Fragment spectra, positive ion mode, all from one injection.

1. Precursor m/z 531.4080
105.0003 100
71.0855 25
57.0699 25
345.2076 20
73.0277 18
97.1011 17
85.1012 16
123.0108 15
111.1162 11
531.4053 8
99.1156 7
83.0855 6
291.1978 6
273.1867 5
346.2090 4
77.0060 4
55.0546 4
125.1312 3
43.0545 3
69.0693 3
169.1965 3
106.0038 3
Level 3: C30H58O5S | [M+H]+ | CCCCCCCCCCCCOC(=O)CCSCCC(=O)OCCCCCCC(O)CCCCC or isomer Branching and double-bond position are not determined by this spectrum. Class: Organic acids and derivatives > Carboxylic acids and derivatives. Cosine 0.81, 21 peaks.
Fragment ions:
  71.0855 C5H11+
  73.0277 C3H5O2+
  77.0060 C2H5OS+
  83.0855 C6H11+
  85.1012 C6H13+
  97.1011 C7H13+
  105.0003 C3H5O2S+
  111.1162 C8H15+
  123.0108 C3H7O3S+
  125.1312 C9H17+
  273.1867 C15H29O2S+
  291.1978 C15H31O3S+
  345.2076 C18H33O4S+
  531.4053 precursor

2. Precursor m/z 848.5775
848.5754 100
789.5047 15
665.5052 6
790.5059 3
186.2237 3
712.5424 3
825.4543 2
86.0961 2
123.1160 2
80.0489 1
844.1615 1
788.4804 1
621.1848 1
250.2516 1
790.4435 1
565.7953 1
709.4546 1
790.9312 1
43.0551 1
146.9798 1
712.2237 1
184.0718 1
[M+Na]+ of PC 38:4;O, C46H84NO9P.
Fragment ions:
  43.0551 C3H7+
  80.0489 C5H6N+
  86.0961 C5H12N+
  123.1160 C9H15+
  250.2516 C17H32N+
  789.5047 C43H75NaO9P+ (loss of C3H9N)
  848.5754 precursor

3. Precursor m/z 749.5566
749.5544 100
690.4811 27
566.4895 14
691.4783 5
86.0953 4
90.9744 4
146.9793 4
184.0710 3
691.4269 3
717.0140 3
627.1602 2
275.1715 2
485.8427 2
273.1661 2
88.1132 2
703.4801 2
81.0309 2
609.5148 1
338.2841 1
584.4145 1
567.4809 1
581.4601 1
[M+Na]+ of SM 36:3;O2, C41H79N2O6P.
Fragment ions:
  81.0309 C3H6NaO+
  86.0953 C5H12N+
  275.1715 C14H24N2NaO2+
  338.2841 C24H36N+
  690.4811 C38H70NNaO6P+ (loss of C3H9N)
  691.4783 C37H69N2NaO6P+ (loss of C4H10)
  749.5544 precursor

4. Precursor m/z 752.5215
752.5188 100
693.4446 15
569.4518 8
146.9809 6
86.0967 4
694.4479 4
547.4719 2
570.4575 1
Composition C40H76NNaO8P+; not identified further. Class: Glycerophospholipids.
Fragment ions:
  86.0967 C5H12N+
  146.9809 C2H5NaO4P+
  547.4719 C35H63O4+
  693.4446 C37H67NaO8P+ (loss of C3H9N)
  752.5188 precursor

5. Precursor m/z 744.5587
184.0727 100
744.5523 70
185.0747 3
Ion C41H79NO8P+, likely [M+H]+ of C41H78NO8P; structure open.
Fragment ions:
  184.0727 C5H15NO4P+
  744.5523 precursor

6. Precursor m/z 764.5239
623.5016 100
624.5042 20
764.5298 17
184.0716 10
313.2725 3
Composition C43H75NO8P+; not identified further. Class: Glycerophospholipids.
Fragment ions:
  623.5016 C41H67O4+
  764.5298 precursor

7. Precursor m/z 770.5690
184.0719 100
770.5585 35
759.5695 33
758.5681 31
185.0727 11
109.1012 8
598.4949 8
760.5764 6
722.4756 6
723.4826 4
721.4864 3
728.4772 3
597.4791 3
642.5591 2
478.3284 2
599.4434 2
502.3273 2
The ion is best explained as C43H81NO8P+.
Fragment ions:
  109.1012 C8H13+
  184.0719 C9H12O4+•
  598.4949 C35H69NO4P+

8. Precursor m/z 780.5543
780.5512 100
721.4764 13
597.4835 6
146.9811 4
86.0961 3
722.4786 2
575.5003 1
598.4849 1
Composition C42H80NNaO8P+; not identified further.
Fragment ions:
  86.0961 C5H12N+
  146.9811 C2H5NaO4P+
  721.4764 C39H71NaO8P+ (loss of C3H9N)
  780.5512 precursor

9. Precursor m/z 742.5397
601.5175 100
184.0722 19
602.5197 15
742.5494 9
Composition C41H77NO8P+; not identified further.
Fragment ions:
  184.0722 C5H15NO4P+
  601.5175 C39H69O4+

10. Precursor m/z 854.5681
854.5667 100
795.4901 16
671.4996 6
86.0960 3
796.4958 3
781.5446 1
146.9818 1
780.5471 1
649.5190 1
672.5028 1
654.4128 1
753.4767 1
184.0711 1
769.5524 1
Ion C48H82NNaO8P+, likely [M+Na]+ of C48H82NO8P; structure open. Class: Glycerophospholipids.
Fragment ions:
  86.0960 C5H12N+
  146.9818 C2H5NaO4P+
  649.5190 C43H69O4+
  654.4128 C35H61NO8P+
  795.4901 C45H73NaO8P+ (loss of C3H9N)
  854.5667 precursor

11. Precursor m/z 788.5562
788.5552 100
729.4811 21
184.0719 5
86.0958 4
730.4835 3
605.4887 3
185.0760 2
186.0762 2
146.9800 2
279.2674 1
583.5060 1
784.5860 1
Ion C44H80NNaO7P+, likely [M+Na]+ of C44H80NO7P; structure open. Class: Glycerophospholipids.
Fragment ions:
  86.0958 C5H12N+
  184.0719 C10H11NNaO+
  186.0762 C8H12NO4+
  729.4811 C41H71NaO7P+ (loss of C3H9N)
  788.5552 precursor

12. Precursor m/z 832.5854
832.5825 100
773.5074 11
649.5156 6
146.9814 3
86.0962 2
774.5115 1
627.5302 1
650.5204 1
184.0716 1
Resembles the [M+Na]+ spectrum of PC 36:4 (m/z 804.5514); the precursor differs by +C2H4. Ion C46H84NNaO8P+, neutral C46H84NO8P. Probably C2H4 more (chain two carbons longer, or two methyls); the site is not known. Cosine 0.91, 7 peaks.
Fragment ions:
  86.0962 C5H12N+
  146.9814 C2H5NaO4P+
  832.5825 precursor

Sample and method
Sample origin: Homo sapiens
Instrument: 6545 Q-TOF LC/MS
Study design: The study tests how chromatographic conditions affect compound identification in untargeted metabolomics of human samples. HILIC and reversed-phase LC were compared while varying injection volume, sample dilution, gradient length and iterative acquisition.
Title: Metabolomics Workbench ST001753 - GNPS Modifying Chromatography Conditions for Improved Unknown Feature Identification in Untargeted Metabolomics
Tags: GNPS
Repository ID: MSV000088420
